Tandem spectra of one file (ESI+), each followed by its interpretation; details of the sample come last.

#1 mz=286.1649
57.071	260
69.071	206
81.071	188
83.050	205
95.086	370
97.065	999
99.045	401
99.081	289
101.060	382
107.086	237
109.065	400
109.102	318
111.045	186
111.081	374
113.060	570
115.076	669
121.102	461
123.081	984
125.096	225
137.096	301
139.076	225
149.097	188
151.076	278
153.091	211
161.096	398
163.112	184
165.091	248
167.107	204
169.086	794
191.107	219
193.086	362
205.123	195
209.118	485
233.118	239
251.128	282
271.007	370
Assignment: Level 4: C14H24NO5+. Retention time: 11.8 min.
Peak formulas, by exact mass: 251.128 C14H19O4+ (H2O + NH3 lost); 233.118 C14H17O3+ (2 H2O + NH3 lost); 209.118 C12H17O3+ (C2H7NO2 lost); 205.123 C13H17O2+ (CH7NO3 lost); 193.086 C11H13O3+ (C3H11NO2 lost); 191.107 C12H15O2+ (C2H9NO3 lost); 169.086 C9H13O3+ (C5H11NO2 lost); 167.107 C10H15O2+ (C4H9NO3 lost); 165.091 C10H13O2+ (C4H11NO3 lost); 163.112 C11H15O+ (C3H9NO4 lost); 161.096 C11H13O+ (C3H11NO4 lost); 153.091 C9H13O2+ (C5H11NO3 lost); 151.076 C9H11O2+ (C5H13NO3 lost); 149.097 C10H13O+ (C4H11NO4 lost); 139.076 C8H11O2+ (C6H13NO3 lost); 137.096 C9H13O+ (C5H11NO4 lost); 125.096 C8H13O+ (C6H11NO4 lost); 123.081 C8H11O+ (C6H13NO4 lost); 121.102 C9H13+ (C5H11NO5 lost); 115.076 C6H11O2+ (C8H13NO3 lost); 113.060 C6H9O2+ (C8H15NO3 lost); 111.081 C7H11O+ (C7H13NO4 lost); 111.045 C6H7O2+ (C8H17NO3 lost); 109.102 C8H13+ (C6H11NO5 lost); 109.065 C7H9O+ (C7H15NO4 lost); 107.086 C8H11+ (C6H13NO5 lost); 101.060 C5H9O2+ (C9H15NO3 lost); 99.081 C6H11O+ (C8H13NO4 lost); 99.045 C5H7O2+ (C9H17NO3 lost); 97.065 C6H9O+ (C8H15NO4 lost); 95.086 C7H11+ (C7H13NO5 lost); 83.050 C5H7O+; 81.071 C6H9+; 69.071 C5H9+; 57.071 C4H9+

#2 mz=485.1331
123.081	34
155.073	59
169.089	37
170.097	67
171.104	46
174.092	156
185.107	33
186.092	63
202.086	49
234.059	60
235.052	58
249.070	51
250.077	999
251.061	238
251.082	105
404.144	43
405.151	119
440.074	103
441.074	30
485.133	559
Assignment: Ion C23H25N4O4S2+, likely [M+H]+ of C23H24N4O4S2; structure open. Class: Naphthalenes. Retention time: 11.8 min.
Peak formulas, by exact mass: 485.133 precursor; 440.074 C21H18N3O4S2+ (C2H7N lost); 405.151 C23H23N3O2S+•; 404.144 C23H22N3O2S+ (H3NO2S lost); 250.077 C12H14N2O2S+•; 249.070 C12H13N2O2S+; 202.086 C12H12NO2+; 186.092 C12H12NO+

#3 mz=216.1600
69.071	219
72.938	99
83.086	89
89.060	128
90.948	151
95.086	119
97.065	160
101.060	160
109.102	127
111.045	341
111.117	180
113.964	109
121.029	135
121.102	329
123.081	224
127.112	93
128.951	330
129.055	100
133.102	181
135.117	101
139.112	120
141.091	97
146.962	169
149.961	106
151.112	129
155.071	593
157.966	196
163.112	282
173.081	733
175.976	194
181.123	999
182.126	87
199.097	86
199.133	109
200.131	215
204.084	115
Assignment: Ion C11H22NO3+, likely [M+NH4]+ of C11H18O3; structure open. Retention time: 12.0 min.
Peak formulas, by exact mass: 199.133 C11H19O3+ (NH3 lost); 181.123 C11H17O2+ (H2O + NH3 lost); 163.112 C11H15O+ (2 H2O + NH3 lost); 151.112 C10H15O+ (CH7NO2 lost); 141.091 C8H13O2+ (C3H9NO lost); 139.112 C9H15O+ (C2H7NO2 lost); 135.117 C10H15+ (CH7NO3 lost); 133.102 C10H13+ (CH9NO3 lost); 129.055 C6H9O3+ (C5H13N lost); 127.112 C8H15O+ (C3H7NO2 lost); 123.081 C8H11O+ (C3H11NO2 lost); 121.102 C9H13+ (C2H9NO3 lost); 111.117 C8H15+ (C3H7NO3 lost); 111.045 C6H7O2+ (C5H15NO lost); 109.102 C8H13+ (C3H9NO3 lost); 101.060 C5H9O2+ (C6H13NO lost); 97.065 C6H9O+ (C5H13NO2 lost); 95.086 C7H11+ (C4H11NO3 lost); 83.086 C6H11+ (C5H11NO3 lost); 69.071 C5H9+ (C6H13NO3 lost)

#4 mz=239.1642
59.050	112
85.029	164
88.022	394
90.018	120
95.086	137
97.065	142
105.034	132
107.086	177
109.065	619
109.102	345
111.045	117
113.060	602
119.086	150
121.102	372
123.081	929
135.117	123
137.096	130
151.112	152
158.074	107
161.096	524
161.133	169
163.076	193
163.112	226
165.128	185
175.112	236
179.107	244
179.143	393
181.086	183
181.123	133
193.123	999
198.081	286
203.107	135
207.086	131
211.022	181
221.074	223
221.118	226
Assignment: Composition C14H23O3+; not identified further. Retention time: 11.8 min.
Peak formulas, by exact mass: 193.123 C12H17O2+ (C2H6O lost); 181.123 C11H17O2+ (C3H6O lost); 181.086 C10H13O3+ (C4H10 lost); 179.143 C12H19O+ (C2H4O2 lost); 179.107 C11H15O2+ (C3H8O lost); 175.112 C12H15O+ (C2H8O2 lost); 165.128 C11H17O+ (C3H6O2 lost); 163.112 C11H15O+ (C3H8O2 lost); 161.133 C12H17+ (C2H6O3 lost); 161.096 C11H13O+ (C3H10O2 lost); 151.112 C10H15O+ (C4H8O2 lost); 137.096 C9H13O+ (C5H10O2 lost); 135.117 C10H15+ (C4H8O3 lost); 123.081 C8H11O+ (C6H12O2 lost); 121.102 C9H13+ (C5H10O3 lost); 119.086 C9H11+ (C5H12O3 lost); 113.060 C6H9O2+ (C8H14O lost); 111.045 C6H7O2+ (C8H16O lost); 109.102 C8H13+ (C6H10O3 lost); 109.065 C7H9O+ (C7H14O2 lost); 107.086 C8H11+ (C6H12O3 lost); 105.034 C7H5O+ (C7H18O2 lost); 97.065 C6H9O+ (C8H14O2 lost); 95.086 C7H11+ (C7H12O3 lost); 85.029 C4H5O2+ (C10H18O lost); 59.050 C3H7O+ (C11H16O2 lost)

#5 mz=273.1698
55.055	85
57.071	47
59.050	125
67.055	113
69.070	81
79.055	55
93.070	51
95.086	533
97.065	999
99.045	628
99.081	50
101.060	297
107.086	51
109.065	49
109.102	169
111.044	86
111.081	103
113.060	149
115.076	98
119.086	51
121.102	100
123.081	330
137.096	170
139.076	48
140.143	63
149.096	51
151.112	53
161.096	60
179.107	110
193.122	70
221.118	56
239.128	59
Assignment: Composition C14H25O5+; not identified further. Retention time: 11.5 min.
Peak formulas, by exact mass: 221.118 C13H17O3+ (CH8O2 lost); 193.122 C12H17O2+ (C2H8O3 lost); 179.107 C11H15O2+ (C3H10O3 lost); 161.096 C11H13O+ (C3H12O4 lost); 151.112 C10H15O+ (C4H10O4 lost); 149.096 C10H13O+ (C4H12O4 lost); 139.076 C8H11O2+ (C6H14O3 lost); 137.096 C9H13O+ (C5H12O4 lost); 123.081 C8H11O+ (C6H14O4 lost); 121.102 C9H13+ (C5H12O5 lost); 119.086 C9H11+ (C5H14O5 lost); 115.076 C6H11O2+ (C8H14O3 lost); 113.060 C6H9O2+ (C8H16O3 lost); 111.081 C7H11O+ (C7H14O4 lost); 111.044 C6H7O2+ (C8H18O3 lost); 109.102 C8H13+ (C6H12O5 lost); 109.065 C7H9O+ (C7H16O4 lost); 107.086 C8H11+ (C6H14O5 lost); 101.060 C5H9O2+ (C9H16O3 lost); 99.081 C6H11O+ (C8H14O4 lost); 99.045 C5H7O2+ (C9H18O3 lost); 97.065 C6H9O+ (C8H16O4 lost); 95.086 C7H11+ (C7H14O5 lost); 93.070 C7H9+ (C7H16O5 lost); 79.055 C6H7+ (C8H18O5 lost); 69.070 C5H9+; 67.055 C5H7+; 59.050 C3H7O+; 57.071 C4H9+; 55.055 C4H7+

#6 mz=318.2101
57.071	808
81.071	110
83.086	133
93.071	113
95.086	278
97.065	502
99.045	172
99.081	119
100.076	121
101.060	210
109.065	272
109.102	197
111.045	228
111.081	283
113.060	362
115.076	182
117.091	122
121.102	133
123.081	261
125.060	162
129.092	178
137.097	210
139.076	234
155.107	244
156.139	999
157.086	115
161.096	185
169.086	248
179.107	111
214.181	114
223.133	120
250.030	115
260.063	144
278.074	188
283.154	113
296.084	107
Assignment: Formula C16H31NO3S ([M+H]+), rings plus double bonds: 2. No structure assigned. Retention time: 11.5 min.
Peak formulas, by exact mass: 214.181 C12H24NO2+ (C4H8OS lost); 169.086 C9H13O3+ (C7H19NS lost); 161.096 C11H13O+ (C5H19NO2S lost); 157.086 C8H13O3+ (C8H19NS lost); 156.139 C9H18NO+ (C7H14O2S lost); 155.107 C9H15O2+ (C7H17NOS lost); 139.076 C8H11O2+ (C8H21NOS lost); 137.097 C9H13O+ (C7H19NO2S lost); 129.092 C7H13O2+ (C9H19NOS lost); 125.060 C7H9O2+ (C9H23NOS lost); 123.081 C8H11O+ (C8H21NO2S lost); 121.102 C9H13+ (C7H19NO3S lost); 117.091 C6H13O2+; 115.076 C6H11O2+; 113.060 C6H9O2+; 111.081 C7H11O+; 111.045 C6H7O2+; 109.102 C8H13+; 109.065 C7H9O+; 101.060 C5H9O2+; 100.076 C5H10NO+; 99.081 C6H11O+; 99.045 C5H7O2+; 97.065 C6H9O+; 95.086 C7H11+; 93.071 C7H9+; 83.086 C6H11+; 81.071 C6H9+; 57.071 C4H9+

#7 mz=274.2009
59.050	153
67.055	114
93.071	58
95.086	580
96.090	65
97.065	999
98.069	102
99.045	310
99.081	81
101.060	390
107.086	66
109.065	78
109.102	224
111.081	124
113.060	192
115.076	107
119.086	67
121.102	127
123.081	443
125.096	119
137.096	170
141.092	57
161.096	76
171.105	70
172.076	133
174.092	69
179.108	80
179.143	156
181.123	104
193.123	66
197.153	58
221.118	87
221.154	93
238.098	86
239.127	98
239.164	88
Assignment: Ion C14H28NO4+, likely [M+NH4]+ of C14H24O4; structure open. Retention time: 11.9 min.
Peak formulas, by exact mass: 221.154 C14H21O2+ (2 H2O + NH3 lost); 193.123 C12H17O2+ (C2H11NO2 lost); 181.123 C11H17O2+ (C3H11NO2 lost); 179.143 C12H19O+ (C2H9NO3 lost); 179.108 C11H15O2+ (C3H13NO2 lost); 161.096 C11H13O+ (C3H15NO3 lost); 141.092 C8H13O2+ (C6H15NO2 lost); 137.096 C9H13O+ (C5H15NO3 lost); 125.096 C8H13O+ (C6H15NO3 lost); 123.081 C8H11O+ (C6H17NO3 lost); 121.102 C9H13+ (C5H15NO4 lost); 119.086 C9H11+ (C5H17NO4 lost); 115.076 C6H11O2+ (C8H17NO2 lost); 113.060 C6H9O2+ (C8H19NO2 lost); 111.081 C7H11O+ (C7H17NO3 lost); 109.102 C8H13+ (C6H15NO4 lost); 109.065 C7H9O+ (C7H19NO3 lost); 107.086 C8H11+ (C6H17NO4 lost); 101.060 C5H9O2+ (C9H19NO2 lost); 99.081 C6H11O+ (C8H17NO3 lost); 99.045 C5H7O2+ (C9H21NO2 lost); 97.065 C6H9O+ (C8H19NO3 lost); 95.086 C7H11+ (C7H17NO4 lost); 93.071 C7H9+ (C7H19NO4 lost); 67.055 C5H7+; 59.050 C3H7O+

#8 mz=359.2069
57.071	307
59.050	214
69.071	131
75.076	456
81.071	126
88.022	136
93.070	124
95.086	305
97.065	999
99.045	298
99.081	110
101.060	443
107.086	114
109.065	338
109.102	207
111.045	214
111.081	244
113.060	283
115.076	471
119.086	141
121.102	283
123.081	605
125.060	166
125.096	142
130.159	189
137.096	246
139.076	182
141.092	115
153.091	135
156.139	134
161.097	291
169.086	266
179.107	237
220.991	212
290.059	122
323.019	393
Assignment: Composition C18H31O7+; not identified further. Retention time: 11.3 min.
Peak formulas, by exact mass: 179.107 C11H15O2+ (C7H16O5 lost); 169.086 C9H13O3+ (C9H18O4 lost); 161.097 C11H13O+ (C7H18O6 lost); 153.091 C9H13O2+; 141.092 C8H13O2+; 139.076 C8H11O2+; 137.096 C9H13O+; 125.096 C8H13O+; 125.060 C7H9O2+; 123.081 C8H11O+; 121.102 C9H13+; 119.086 C9H11+; 115.076 C6H11O2+; 113.060 C6H9O2+; 111.081 C7H11O+; 111.045 C6H7O2+; 109.102 C8H13+; 109.065 C7H9O+; 107.086 C8H11+; 101.060 C5H9O2+; 99.081 C6H11O+; 99.045 C5H7O2+; 97.065 C6H9O+; 95.086 C7H11+; 93.070 C7H9+; 81.071 C6H9+; 69.071 C5H9+; 59.050 C3H7O+; 57.071 C4H9+

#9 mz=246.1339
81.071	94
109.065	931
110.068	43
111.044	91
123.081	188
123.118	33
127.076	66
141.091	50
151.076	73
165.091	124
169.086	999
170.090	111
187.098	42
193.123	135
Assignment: Ion C11H20NO5+, likely [M+NH4]+ of C11H16O5; structure open. Retention time: 11.6 min.
Peak formulas, by exact mass: 187.098 C9H15O4+ (C2H5NO lost); 169.086 C9H13O3+ (C2H7NO2 lost); 165.091 C10H13O2+ (CH7NO3 lost); 151.076 C9H11O2+ (C2H9NO3 lost); 141.091 C8H13O2+ (C3H7NO3 lost); 127.076 C7H11O2+ (C4H9NO3 lost); 123.081 C8H11O+ (C3H9NO4 lost); 111.044 C6H7O2+ (C5H13NO3 lost); 109.065 C7H9O+ (C4H11NO4 lost); 81.071 C6H9+ (C5H11NO5 lost)

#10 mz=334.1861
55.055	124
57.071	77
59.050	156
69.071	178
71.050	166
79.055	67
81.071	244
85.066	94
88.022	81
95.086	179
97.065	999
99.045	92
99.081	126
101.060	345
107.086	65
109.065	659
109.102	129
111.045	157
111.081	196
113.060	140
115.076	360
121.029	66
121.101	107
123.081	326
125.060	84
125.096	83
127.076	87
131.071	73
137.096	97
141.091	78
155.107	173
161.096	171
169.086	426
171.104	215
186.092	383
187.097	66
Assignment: Composition C15H28NO7+; not identified further. Retention time: 11.8 min.
Peak formulas, by exact mass: 186.092 C12H12NO+ (C3H16O6 lost); 169.086 C9H13O3+ (C6H15NO4 lost); 161.096 C11H13O+ (C4H15NO6 lost); 155.107 C9H15O2+ (C6H13NO5 lost); 141.091 C8H13O2+ (C7H15NO5 lost); 137.096 C9H13O+ (C6H15NO6 lost); 131.071 C6H11O3+; 127.076 C7H11O2+; 125.096 C8H13O+; 125.060 C7H9O2+; 123.081 C8H11O+; 121.101 C9H13+; 121.029 C7H5O2+; 115.076 C6H11O2+; 113.060 C6H9O2+; 111.081 C7H11O+; 111.045 C6H7O2+; 109.102 C8H13+; 109.065 C7H9O+; 107.086 C8H11+; 101.060 C5H9O2+; 99.081 C6H11O+; 99.045 C5H7O2+; 97.065 C6H9O+; 95.086 C7H11+; 85.066 C5H9O+; 81.071 C6H9+; 79.055 C6H7+; 71.050 C4H7O+; 69.071 C5H9+; 59.050 C3H7O+; 57.071 C4H9+; 55.055 C4H7+

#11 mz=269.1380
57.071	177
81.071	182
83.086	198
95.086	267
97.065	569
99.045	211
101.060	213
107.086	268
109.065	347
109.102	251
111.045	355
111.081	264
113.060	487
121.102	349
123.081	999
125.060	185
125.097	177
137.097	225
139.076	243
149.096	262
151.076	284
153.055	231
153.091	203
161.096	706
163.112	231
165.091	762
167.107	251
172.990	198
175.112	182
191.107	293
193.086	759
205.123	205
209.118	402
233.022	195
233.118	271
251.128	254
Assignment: Composition C14H21O5+; not identified further. Retention time: 11.7 min.
Peak formulas, by exact mass: 251.128 C14H19O4+ (H2O lost); 233.118 C14H17O3+ (2 H2O lost); 209.118 C12H17O3+ (C2H4O2 lost); 205.123 C13H17O2+ (CH2O2 + H2O lost); 193.086 C11H13O3+ (C3H8O2 lost); 191.107 C12H15O2+ (C2H6O3 lost); 175.112 C12H15O+ (C2H6O4 lost); 167.107 C10H15O2+ (C4H6O3 lost); 165.091 C10H13O2+ (C4H8O3 lost); 163.112 C11H15O+ (C3H6O4 lost); 161.096 C11H13O+ (C3H8O4 lost); 153.091 C9H13O2+ (C5H8O3 lost); 153.055 C8H9O3+ (C6H12O2 lost); 151.076 C9H11O2+ (C5H10O3 lost); 149.096 C10H13O+ (C4H8O4 lost); 139.076 C8H11O2+ (C6H10O3 lost); 137.097 C9H13O+ (C5H8O4 lost); 125.097 C8H13O+ (C6H8O4 lost); 125.060 C7H9O2+ (C7H12O3 lost); 123.081 C8H11O+ (C6H10O4 lost); 121.102 C9H13+ (C5H8O5 lost); 113.060 C6H9O2+ (C8H12O3 lost); 111.081 C7H11O+ (C7H10O4 lost); 111.045 C6H7O2+ (C8H14O3 lost); 109.102 C8H13+ (C6H8O5 lost); 109.065 C7H9O+ (C7H12O4 lost); 107.086 C8H11+ (C6H10O5 lost); 101.060 C5H9O2+ (C9H12O3 lost); 99.045 C5H7O2+ (C9H14O3 lost); 97.065 C6H9O+ (C8H12O4 lost); 95.086 C7H11+ (C7H10O5 lost); 83.086 C6H11+ (C8H10O5 lost); 81.071 C6H9+ (C8H12O5 lost); 57.071 C4H9+

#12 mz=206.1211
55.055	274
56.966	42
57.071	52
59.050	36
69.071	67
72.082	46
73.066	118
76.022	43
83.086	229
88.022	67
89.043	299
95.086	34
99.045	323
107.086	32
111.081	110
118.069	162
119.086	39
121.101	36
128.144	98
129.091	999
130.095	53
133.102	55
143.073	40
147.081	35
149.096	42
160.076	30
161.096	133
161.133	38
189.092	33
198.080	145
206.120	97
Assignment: Ion formula probably C9H20NO2S+. Retention time: 11.8 min.
Peak formulas, by exact mass: 206.120 precursor; 129.091 C7H13O2+ (C2H7NS lost); 128.144 C8H18N+ (CH2O2S lost); 118.069 C5H12NS+ (C4H8O2 lost); 111.081 C7H11O+ (C2H9NOS lost); 99.045 C5H7O2+ (C4H13NS lost); 89.043 C4H9S+ (C5H11NO2 lost); 88.022 C3H6NS+ (C6H14O2 lost); 83.086 C6H11+ (C3H9NO2S lost); 76.022 C2H6NS+ (C7H14O2 lost); 73.066 C4H9O+ (C5H11NOS lost); 72.082 C4H10N+ (C5H10O2S lost); 69.071 C5H9+ (C4H11NO2S lost); 57.071 C4H9+ (C5H11NO2S lost); 55.055 C4H7+ (C5H13NO2S lost)

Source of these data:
Source given for the study: environmental samples
Study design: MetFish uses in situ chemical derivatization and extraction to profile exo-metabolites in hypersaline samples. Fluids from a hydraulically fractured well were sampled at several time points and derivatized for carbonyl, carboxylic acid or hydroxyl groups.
Method: amino acid targeted analysis
Material: fracking fluid
Data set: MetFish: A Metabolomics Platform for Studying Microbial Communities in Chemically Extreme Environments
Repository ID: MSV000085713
